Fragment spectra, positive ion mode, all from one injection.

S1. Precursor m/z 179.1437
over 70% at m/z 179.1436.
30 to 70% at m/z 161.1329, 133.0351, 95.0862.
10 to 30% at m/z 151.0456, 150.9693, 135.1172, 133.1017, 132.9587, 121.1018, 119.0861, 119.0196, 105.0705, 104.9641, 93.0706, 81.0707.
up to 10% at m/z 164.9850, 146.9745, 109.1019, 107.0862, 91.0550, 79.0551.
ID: Composition C12H19O+; not identified further. Retention 837 s.

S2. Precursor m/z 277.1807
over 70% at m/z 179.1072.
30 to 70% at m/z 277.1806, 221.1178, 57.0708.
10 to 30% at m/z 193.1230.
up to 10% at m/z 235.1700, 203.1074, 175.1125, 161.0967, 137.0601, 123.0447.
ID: Composition C17H25O3+; not identified further. Retention 849 s.

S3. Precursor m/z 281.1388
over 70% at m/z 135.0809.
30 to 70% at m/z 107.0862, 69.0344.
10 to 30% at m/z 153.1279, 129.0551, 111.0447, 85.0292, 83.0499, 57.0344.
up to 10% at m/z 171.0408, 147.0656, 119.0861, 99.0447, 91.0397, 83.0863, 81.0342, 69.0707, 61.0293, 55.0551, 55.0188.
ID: Composition C15H21O5+; not identified further. Retention 823 s.
Chance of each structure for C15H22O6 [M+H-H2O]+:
Cc1ccc(C2OC(CO)C(O)C(C(O)CO)O2)cc1C, p=0.27
Cc1ccc(C2OCC(O)C(C(O)C(O)CO)O2)cc1C, p=0.09
Cc1ccc(C2OCC(O)C(C(O)C(O)CO)O2)c(C)c1, p=0.07
other, p=0.57

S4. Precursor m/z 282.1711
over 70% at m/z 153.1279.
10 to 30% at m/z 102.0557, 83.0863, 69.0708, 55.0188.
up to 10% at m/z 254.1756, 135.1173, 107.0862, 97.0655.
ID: Composition C15H24NO4+; not identified further. Retention 792 s.

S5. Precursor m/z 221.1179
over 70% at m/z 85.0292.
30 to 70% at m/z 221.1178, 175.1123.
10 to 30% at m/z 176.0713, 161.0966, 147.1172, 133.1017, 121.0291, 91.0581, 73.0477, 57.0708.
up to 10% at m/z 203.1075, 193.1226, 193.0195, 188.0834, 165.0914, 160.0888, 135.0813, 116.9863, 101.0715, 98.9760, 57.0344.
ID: Composition C13H17O3+; not identified further. Retention 831 s.

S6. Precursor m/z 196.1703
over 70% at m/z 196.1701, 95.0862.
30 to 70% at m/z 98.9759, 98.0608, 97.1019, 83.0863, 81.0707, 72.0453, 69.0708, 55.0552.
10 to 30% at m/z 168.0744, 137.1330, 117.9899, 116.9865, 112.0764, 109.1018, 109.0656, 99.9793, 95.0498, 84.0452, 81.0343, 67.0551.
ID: Composition C12H22NO+; not identified further. Retention 845 s.

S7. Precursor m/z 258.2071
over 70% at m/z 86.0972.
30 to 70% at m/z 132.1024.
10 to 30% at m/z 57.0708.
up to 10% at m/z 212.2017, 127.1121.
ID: Leu-C8:0, C14H27NO3, [M+H]+, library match (level 2). SMILES C(C)(C)CC(NC(=O)CCCCCCC)C(=O)O Stereochemistry is not determined. Retention 828 s.

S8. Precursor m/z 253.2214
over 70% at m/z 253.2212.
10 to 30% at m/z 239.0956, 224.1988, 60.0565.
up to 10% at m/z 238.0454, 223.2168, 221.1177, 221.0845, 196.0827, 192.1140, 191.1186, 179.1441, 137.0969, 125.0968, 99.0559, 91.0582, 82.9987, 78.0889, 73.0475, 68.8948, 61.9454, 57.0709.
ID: Unassigned. Retention 798 s.

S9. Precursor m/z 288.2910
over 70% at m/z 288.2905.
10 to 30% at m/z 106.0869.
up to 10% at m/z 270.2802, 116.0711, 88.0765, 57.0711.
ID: Likely formula C17H37NO2 ([M+H]+, ion C17H38NO2+). Retention 844 s.
Chance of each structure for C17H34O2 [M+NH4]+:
Methyl hexadecanoate, CCCCCCCCCCCCCCCC(=O)OC, p=0.07
FA 17:0, CCCCCCCCCCCCCCCCC(=O)O, p=0.04
other, p=0.89

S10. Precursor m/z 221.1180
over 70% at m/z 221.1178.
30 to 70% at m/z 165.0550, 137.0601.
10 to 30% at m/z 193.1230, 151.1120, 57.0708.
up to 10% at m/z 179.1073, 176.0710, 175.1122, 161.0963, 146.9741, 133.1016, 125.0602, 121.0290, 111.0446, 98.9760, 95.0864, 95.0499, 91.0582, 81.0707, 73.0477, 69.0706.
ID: Composition C13H17O3+; not identified further. Retention 811 s.

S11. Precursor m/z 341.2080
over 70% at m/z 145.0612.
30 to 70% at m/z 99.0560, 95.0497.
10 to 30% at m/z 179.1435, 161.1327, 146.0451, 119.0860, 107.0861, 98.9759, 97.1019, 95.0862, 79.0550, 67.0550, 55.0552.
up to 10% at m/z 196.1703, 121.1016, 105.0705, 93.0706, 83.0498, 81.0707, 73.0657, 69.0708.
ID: Likely formula C17H28N2O5 ([M+H]+, ion C17H29N2O5+). Retention 816 s.

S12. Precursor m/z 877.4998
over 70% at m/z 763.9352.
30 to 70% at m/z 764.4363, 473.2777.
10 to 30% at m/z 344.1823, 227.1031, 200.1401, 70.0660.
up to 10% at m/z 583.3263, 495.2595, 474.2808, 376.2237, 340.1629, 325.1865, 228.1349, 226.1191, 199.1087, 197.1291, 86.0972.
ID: No confident match or formula. Retention 796 s.

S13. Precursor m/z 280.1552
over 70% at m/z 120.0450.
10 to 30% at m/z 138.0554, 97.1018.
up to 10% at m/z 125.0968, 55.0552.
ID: Composition C15H22NO4+; not identified further. Class: Benzene and substituted derivatives. Retention 792 s.

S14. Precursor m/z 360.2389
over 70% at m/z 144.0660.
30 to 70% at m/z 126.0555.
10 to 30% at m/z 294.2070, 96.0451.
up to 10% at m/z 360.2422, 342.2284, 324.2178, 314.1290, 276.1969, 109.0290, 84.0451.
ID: Composition C18H34NO6+; not identified further. Retention 859 s.

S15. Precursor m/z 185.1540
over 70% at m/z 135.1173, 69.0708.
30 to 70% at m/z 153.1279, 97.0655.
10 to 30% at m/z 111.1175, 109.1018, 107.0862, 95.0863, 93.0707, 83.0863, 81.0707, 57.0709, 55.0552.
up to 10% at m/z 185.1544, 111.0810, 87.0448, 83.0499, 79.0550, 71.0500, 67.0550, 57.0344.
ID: Composition C11H21O2+; not identified further. Retention 824 s.

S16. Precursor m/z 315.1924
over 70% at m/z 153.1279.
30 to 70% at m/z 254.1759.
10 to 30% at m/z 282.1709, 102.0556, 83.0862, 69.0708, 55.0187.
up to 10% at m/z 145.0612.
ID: Likely formula C15H26N2O5 ([M+H]+, ion C15H27N2O5+). Retention 800 s.

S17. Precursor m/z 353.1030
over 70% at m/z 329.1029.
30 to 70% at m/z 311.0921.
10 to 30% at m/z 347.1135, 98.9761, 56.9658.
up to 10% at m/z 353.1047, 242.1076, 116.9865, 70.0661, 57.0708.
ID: No annotation. Retention 806 s.

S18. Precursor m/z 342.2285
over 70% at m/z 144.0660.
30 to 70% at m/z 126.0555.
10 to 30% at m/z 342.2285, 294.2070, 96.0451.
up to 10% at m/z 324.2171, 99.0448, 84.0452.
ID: Composition C18H32NO5+; not identified further. Retention 853 s.

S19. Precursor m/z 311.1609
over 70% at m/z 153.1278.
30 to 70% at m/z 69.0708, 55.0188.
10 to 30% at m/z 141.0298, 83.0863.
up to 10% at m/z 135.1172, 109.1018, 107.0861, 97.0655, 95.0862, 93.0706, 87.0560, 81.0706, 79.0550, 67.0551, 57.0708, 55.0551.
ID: Composition C15H23N2O5+; not identified further. This ion alone may not settle the call. Retention 823 s.

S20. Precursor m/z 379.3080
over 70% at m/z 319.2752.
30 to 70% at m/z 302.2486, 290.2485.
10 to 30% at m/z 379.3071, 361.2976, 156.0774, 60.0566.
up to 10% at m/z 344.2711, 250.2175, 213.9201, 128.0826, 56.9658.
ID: Composition C21H39N4O2+; not identified further. Retention 832 s.

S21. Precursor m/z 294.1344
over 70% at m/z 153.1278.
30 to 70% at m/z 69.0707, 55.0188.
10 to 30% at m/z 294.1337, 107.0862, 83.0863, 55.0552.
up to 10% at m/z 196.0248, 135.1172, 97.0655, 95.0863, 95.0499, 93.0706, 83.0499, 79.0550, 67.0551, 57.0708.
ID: Composition C15H20NO5+; not identified further. Retention 822 s.

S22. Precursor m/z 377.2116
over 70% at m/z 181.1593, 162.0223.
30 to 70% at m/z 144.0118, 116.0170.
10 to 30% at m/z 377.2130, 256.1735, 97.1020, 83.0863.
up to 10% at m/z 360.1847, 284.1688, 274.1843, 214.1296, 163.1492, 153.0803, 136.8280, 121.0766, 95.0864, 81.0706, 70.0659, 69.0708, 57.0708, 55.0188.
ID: Likely formula C17H32N2O5S ([M+H]+, ion C17H33N2O5S+). Class: Carboxylic acids and derivatives. Retention 810 s.
Chance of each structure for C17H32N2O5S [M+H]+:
CCCCCCCCCC(O)CC(=O)NC(CS)C(=O)NCC(=O)O (in silico), p=0.10
other, p=0.90

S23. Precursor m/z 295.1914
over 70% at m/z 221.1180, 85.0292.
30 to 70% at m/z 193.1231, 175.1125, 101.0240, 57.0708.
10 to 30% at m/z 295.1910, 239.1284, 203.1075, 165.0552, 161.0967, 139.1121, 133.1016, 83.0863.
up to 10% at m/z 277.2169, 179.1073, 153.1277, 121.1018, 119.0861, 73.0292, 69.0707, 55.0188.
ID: Likely formula C17H26O4 ([M+H]+, ion C17H27O4+). Retention 792 s.

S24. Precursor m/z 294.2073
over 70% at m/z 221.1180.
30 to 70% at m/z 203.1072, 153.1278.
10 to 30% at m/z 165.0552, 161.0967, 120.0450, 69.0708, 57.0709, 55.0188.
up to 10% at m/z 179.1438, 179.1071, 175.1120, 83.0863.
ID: Composition C17H28NO3+; not identified further. Retention 839 s.

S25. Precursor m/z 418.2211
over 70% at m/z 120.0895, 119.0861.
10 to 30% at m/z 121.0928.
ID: Not annotated. Retention 825 s.

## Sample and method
Organism: Pseudomonas fluorescens
Mass spectrometer: Q Exactive
Preparation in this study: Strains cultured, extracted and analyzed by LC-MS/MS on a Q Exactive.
Strain: FW300-N2E3
Project: Tiny Earth JGI strains Batch 1
Tags: Tiny Earth, JGI, Antibiotic Discovery
